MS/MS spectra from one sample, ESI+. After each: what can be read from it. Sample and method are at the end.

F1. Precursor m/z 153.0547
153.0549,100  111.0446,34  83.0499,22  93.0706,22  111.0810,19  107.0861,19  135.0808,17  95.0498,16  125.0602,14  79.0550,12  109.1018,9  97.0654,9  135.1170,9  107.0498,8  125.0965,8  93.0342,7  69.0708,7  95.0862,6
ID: Composition C8H9O3+; not identified further. Observed at 11.7 min.
Assigned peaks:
69.0708 C5H9+
79.0550 C6H7+
83.0499 C5H7O+
93.0342 C6H5O+
95.0498 C6H7O+
97.0654 C6H9O+
107.0498 C7H7O+
111.0446 C6H7O2+
125.0602 C7H9O2+
153.0549 precursor

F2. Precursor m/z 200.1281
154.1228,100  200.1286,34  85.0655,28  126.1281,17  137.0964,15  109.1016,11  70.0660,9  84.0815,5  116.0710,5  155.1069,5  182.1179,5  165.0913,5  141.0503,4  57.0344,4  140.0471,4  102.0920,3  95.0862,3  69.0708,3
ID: Composition C10H18NO3+; not identified further. Observed at 11.7 min.
Assigned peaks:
57.0344 C3H5O+
70.0660 C4H8N+
84.0815 C5H10N+
85.0655 C5H9O+
109.1016 C8H13+
116.0710 C5H10NO2+
126.1281 C8H16N+
137.0964 C9H13O+
154.1228 C9H16NO+
155.1069 C9H15O2+
165.0913 C10H13O2+
182.1179 C10H16NO2+
200.1286 precursor

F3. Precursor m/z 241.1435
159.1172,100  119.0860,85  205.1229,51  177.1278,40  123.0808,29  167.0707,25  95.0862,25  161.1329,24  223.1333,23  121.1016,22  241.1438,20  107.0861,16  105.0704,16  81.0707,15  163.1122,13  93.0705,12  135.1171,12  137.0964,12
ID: Composition C13H21O4+; not identified further. Possibly formed in the source. Observed at 11.7 min.
Assigned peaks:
81.0707 C6H9+
93.0705 C7H9+
95.0862 C7H11+
105.0704 C8H9+
107.0861 C8H11+
119.0860 C9H11+
121.1016 C9H13+
123.0808 C8H11O+
135.1171 C10H15+
137.0964 C9H13O+
159.1172 C12H15+
161.1329 C12H17+
163.1122 C11H15O+
167.0707 C9H11O3+
177.1278 C12H17O+
205.1229 C13H17O2+
223.1333 C13H19O3+
241.1438 precursor

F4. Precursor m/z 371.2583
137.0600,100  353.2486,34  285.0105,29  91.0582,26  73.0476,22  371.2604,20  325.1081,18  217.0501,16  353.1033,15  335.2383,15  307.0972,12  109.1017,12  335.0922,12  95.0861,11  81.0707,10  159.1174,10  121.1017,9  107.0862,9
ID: Composition C24H35O3+; not identified further. Observed at 11.7 min.
Assigned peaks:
81.0707 C6H9+
95.0861 C7H11+
107.0862 C8H11+
109.1017 C8H13+
121.1017 C9H13+
137.0600 C8H9O2+
159.1174 C12H15+
335.2383 C24H31O+
353.2486 C24H33O2+
371.2604 precursor

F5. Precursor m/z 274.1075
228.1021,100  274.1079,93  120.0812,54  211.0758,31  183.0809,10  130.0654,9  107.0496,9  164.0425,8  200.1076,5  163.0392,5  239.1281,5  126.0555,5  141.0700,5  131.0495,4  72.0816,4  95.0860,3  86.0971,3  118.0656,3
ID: C15H16NO4+; most likely C15H15NO4 as [M+H]+. No structure assigned. Class: Carboxylic acids and derivatives. Observed at 11.7 min.
Assigned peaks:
107.0496 C7H7O+
120.0812 C8H10N+
126.0555 C6H8NO2+
130.0654 C9H8N+
131.0495 C9H7O+
141.0700 C11H9+
163.0392 C9H7O3+
183.0809 C13H11O+
200.1076 C13H14NO+
211.0758 C14H11O2+
228.1021 C14H14NO2+
274.1079 precursor

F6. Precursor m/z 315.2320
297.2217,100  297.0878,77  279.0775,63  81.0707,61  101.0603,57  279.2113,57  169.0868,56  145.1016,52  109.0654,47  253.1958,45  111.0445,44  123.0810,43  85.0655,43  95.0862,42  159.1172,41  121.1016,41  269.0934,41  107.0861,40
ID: Composition C21H31O2+; not identified further. Class: Steroids and steroid derivatives. Observed at 11.7 min.
Structure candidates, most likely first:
16-Dehydropregnenolone, CC(=O)C1=CCC2C3CC=C4CC(O)CCC4(C)C3CCC12C as [M+H]+ 0.32
Alfaxalone, CC(=O)C1CCC2C3CCC4CC(O)CCC4(C)C3C(=O)CC12C as [M+H-H2O]+ 0.12
7alpha-hydroxypregnenolone, CC(=O)C1CCC2C3C(O)C=C4CC(O)CCC4(C)C3CCC12C as [M+H-H2O]+ 0.11
17alpha-hydroxypregnenolone, CC(=O)C1(O)CCC2C3CC=C4CC(O)CCC4(C)C3CCC21C as [M+H-H2O]+ 0.05
16alpha-hydroxypregnenolone, CC(=O)C1C(O)CC2C3CC=C4CC(O)CCC4(C)C3CCC21C as [M+H-H2O]+ 0.04
none of these 0.36
Assigned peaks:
81.0707 C6H9+
85.0655 C5H9O+
95.0862 C7H11+
101.0603 C5H9O2+
107.0861 C8H11+
109.0654 C7H9O+
111.0445 C6H7O2+
121.1016 C9H13+
123.0810 C8H11O+
145.1016 C11H13+
159.1172 C12H15+
253.1958 C19H25+
279.2113 C21H27+
297.2217 C21H29O+

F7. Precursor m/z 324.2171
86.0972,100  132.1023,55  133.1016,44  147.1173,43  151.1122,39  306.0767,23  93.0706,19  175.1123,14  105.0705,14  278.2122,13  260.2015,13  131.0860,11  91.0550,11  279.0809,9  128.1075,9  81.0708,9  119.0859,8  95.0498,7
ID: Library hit: JA-L-Ile; C18H29NO4; [M+H]+; CCC=CCC1C(=O)CCC1CC(=O)NC(C(=O)O)C(C)CC. Isomers are not excluded. Compound class: Organic acids and derivatives / Carboxylic acids and derivatives. Observed at 11.8 min.
Assigned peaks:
81.0708 C6H9+
86.0972 C5H12N+
91.0550 C7H7+
93.0706 C7H9+
95.0498 C6H7O+
105.0705 C8H9+
119.0859 C9H11+
128.1075 C7H14NO+
131.0860 C10H11+
132.1023 C6H14NO2+
133.1016 C10H13+
147.1173 C11H15+
151.1122 C10H15O+
175.1123 C12H15O+
260.2015 C17H26NO+
278.2122 C17H28NO2+

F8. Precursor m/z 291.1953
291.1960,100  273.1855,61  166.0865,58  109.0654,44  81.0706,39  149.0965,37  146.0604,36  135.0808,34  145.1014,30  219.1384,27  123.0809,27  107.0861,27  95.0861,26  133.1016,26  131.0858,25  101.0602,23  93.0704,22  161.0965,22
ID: Composition C18H27O3+; not identified further. Observed at 11.7 min.
Assigned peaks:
81.0706 C6H9+
93.0704 C7H9+
95.0861 C7H11+
101.0602 C5H9O2+
107.0861 C8H11+
109.0654 C7H9O+
123.0809 C8H11O+
131.0858 C10H11+
133.1016 C10H13+
135.0808 C9H11O+
145.1014 C11H13+
149.0965 C10H13O+
161.0965 C11H13O+
219.1384 C14H19O2+
273.1855 C18H25O2+
291.1960 precursor

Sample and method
Species: Mus musculus
Instrument: Q-Exactive
Study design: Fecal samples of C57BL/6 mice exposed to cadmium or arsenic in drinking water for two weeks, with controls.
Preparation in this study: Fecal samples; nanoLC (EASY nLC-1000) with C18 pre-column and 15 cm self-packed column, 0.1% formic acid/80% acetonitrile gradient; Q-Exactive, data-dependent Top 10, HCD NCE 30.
Sample: method: nanoLC Q-Exactive positive DDA; time: 2 weeks exposure; medium: drinking water; material: feces; strain: C57BL/6
Data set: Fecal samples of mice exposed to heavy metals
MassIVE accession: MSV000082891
